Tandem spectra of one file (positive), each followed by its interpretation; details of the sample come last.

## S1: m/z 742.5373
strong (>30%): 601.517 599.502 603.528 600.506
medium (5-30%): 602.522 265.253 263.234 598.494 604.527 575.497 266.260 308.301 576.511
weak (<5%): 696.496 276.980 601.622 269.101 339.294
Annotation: Lipid: PE 36:3 (C41H76NO8P, [M+H]+). RT 498 s.
Peak formulas, by exact mass: 265.253 C18H33O+; 598.494 C35H69NO4P+; 599.502 C39H67O4+; 601.517 C39H69O4+; 696.496 C39H71NO7P+ loss of C2H6O

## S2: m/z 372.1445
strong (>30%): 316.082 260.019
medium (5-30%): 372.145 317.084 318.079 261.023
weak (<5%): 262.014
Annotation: Likely formula C21H25NOS2 ([M+H]+, ion C21H26NOS2+). Likely class: Benzothiazoles. RT 514 s.
Peak formulas, by exact mass: 260.019 C13H10NOS2+; 316.082 C17H18NOS2+ loss of C4H8; 372.145 C21H26NOS2+ precursor
Structure candidates for C21H25NOS2 [M+H]+, most likely first: CC(C)(C)c1cc(Sc2nc3ccccc3s2)cc(C(C)(C)C)c1O (in silico), p=19%; CC(C)(C)c1cc(Sc2nc3ccccc3s2)c(O)c(C(C)(C)C)c1 (in silico), p=4%; not listed, p=77%

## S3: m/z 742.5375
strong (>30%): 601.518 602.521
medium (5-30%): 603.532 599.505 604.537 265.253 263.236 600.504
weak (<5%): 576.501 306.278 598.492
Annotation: Lipid: PE 36:3 (C41H76NO8P, [M+H]+). RT 520 s.
Peak formulas, by exact mass: 263.236 C18H31O+; 265.253 C18H33O+; 306.278 C20H36NO+; 576.501 C36H66NO4+; 599.505 C39H67O4+; 601.518 C39H69O4+; 603.532 C39H71O4+

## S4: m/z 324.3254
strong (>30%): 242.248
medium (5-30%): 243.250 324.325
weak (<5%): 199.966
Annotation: Likely formula C21H41NO ([M+H]+, ion C21H42NO+). RT 530 s.
Peak formulas, by exact mass: 242.248 C15H32NO+ loss of C6H10; 324.325 C21H42NO+ precursor
Structure candidates for C21H41NO [M+H]+, most likely first: CCCCCCCCCCCCCCC(=O)NC1CCCCC1 (in silico), p=10%; not listed, p=90%

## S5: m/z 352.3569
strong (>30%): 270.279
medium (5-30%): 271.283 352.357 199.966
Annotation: Likely formula C23H45NO ([M+H]+, ion C23H46NO+). RT 559 s.
Peak formulas, by exact mass: 270.279 C17H36NO+ loss of C6H10; 352.357 C23H46NO+ precursor
Structure candidates for C23H45NO [M+H]+, most likely first: N-cyclohexylheptadecanamide, CCCCCCCCCCCCCCCCC(=O)NC1CCCCC1, p=25%; CCCCCCCCCCCCCCCC(=O)N(C)C1CCCCC1 (in silico), p=4%; not listed, p=71%

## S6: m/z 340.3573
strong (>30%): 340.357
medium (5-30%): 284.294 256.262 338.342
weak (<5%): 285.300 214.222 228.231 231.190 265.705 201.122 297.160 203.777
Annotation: Likely formula C22H45NO ([M+H]+, ion C22H46NO+). RT 579 s.
Peak formulas, by exact mass: 228.231 C14H30NO+; 256.262 C16H34NO+ loss of C6H12; 284.294 C18H38NO+ loss of C4H8; 340.357 C22H46NO+ precursor

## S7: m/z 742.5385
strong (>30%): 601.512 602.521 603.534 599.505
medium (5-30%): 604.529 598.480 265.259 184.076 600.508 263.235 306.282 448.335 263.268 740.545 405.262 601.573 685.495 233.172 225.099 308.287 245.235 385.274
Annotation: Ion formula C41H77NO8P+; adduct and structure open. Likely class: Glycerophospholipids. RT 589 s.
Peak formulas, by exact mass: 184.076 C12H10NO+; 385.274 C25H37O3+; 405.262 C24H37O5+; 599.505 C39H67O4+; 603.534 C39H71O4+; 604.529 C38H70NO4+

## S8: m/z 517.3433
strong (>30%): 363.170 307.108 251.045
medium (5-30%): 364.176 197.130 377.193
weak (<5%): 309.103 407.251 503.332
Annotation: Likely formula C31H49O4P ([M+H]+, ion C31H50O4P+). Likely class: Organic phosphoric acids and derivatives. RT 589 s.
Peak formulas, by exact mass: 197.130 C8H22O3P+; 307.108 C16H20O4P+; 363.170 C20H28O4P+
Structure candidates for C31H49O4P [M+H]+, most likely first: CC(C)OP(=O)(Oc1ccc(C(C)(C)C)cc1C(C)(C)C)Oc1ccc(C(C)(C)C)cc1C(C)(C)C (in silico), p=14%; CCCOP(=O)(Oc1ccc(C(C)(C)C)cc1C(C)(C)C)Oc1ccc(C(C)(C)C)cc1C(C)(C)C (in silico), p=6%; not listed, p=80%

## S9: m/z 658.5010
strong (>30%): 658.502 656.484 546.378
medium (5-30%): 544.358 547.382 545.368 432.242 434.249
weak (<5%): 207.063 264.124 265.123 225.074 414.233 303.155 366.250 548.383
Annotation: Unknown. RT 628 s.

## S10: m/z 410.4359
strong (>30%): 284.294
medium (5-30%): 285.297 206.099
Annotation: Likely formula C27H55NO ([M+H]+, ion C27H56NO+). Likely class: Fatty Acyls. RT 633 s.
Peak formulas, by exact mass: 284.294 C18H38NO+
Structure candidates for C27H55NO [M+H]+, most likely first: N-nonyloctadecanamide, CCCCCCCCCCCCCCCCCC(=O)NCCCCCCCCC, p=13%; N-(7-methyloctyl)octadecanamide, CCCCCCCCCCCCCCCCCC(=O)NCCCCCCC(C)C, p=4%; not listed, p=83%

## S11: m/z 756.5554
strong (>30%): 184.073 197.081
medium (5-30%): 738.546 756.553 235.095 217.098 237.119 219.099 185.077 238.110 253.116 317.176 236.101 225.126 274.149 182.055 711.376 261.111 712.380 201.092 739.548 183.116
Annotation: PC 34:3, C42H78NO8P, [M+H]+; phosphatidylcholine by its class-specific fragments. RT 649 s.
Peak formulas, by exact mass: 183.116 C14H15+; 184.073 C5H15NO4P+; 197.081 C10H13O4+; 217.098 C10H18O3P+; 225.126 C16H17O+; 261.111 C15H17O4+; 317.176 C19H25O4+; 756.553 C42H79NO8P+ precursor

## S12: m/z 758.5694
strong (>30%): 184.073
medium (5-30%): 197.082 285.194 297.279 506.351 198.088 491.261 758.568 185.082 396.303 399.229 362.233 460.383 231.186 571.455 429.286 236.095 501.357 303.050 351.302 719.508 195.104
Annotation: [M+H]+ of PC 34:2, C42H80NO8P (rule-based lipid annotation). RT 697 s.
Peak formulas, by exact mass: 184.073 C5H15NO4P+; 198.088 C6H17NO4P+; 297.279 C19H37O2+; 351.302 C19H44O3P+; 362.233 C21H32NO4+; 399.229 C21H36O5P+; 758.568 C42H81NO8P+ precursor

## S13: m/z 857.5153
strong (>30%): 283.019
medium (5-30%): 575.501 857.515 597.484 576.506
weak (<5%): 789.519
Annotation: Likely formula C43H79O13P ([M+Na]+, ion C43H79NaO13P+). Likely class: Glycerophospholipids. RT 727 s.
Peak formulas, by exact mass: 283.019 C6H13NaO9P+

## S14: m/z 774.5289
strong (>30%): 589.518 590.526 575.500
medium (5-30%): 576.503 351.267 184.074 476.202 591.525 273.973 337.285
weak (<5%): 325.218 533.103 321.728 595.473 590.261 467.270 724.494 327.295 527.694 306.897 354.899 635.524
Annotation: PS 35:2, C41H76NO10P, [M+H]+; phosphatidylserine by its class-specific fragments. RT 730 s.
Peak formulas, by exact mass: 337.285 C18H42O3P+; 476.202 C21H35NO9P+; 589.518 C38H69O4+; 590.526 C34H73NO4P+; 595.473 C39H63O4+; 635.524 C39H71O6+; 724.494 C40H71NO8P+ loss of CH6O2

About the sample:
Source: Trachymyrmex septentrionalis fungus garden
MS platform: maXis
Material: fungus garden
Method: C18 reversed phase, ESI, maXis Q-TOF
Extract: dichloromethane/methanol
Title: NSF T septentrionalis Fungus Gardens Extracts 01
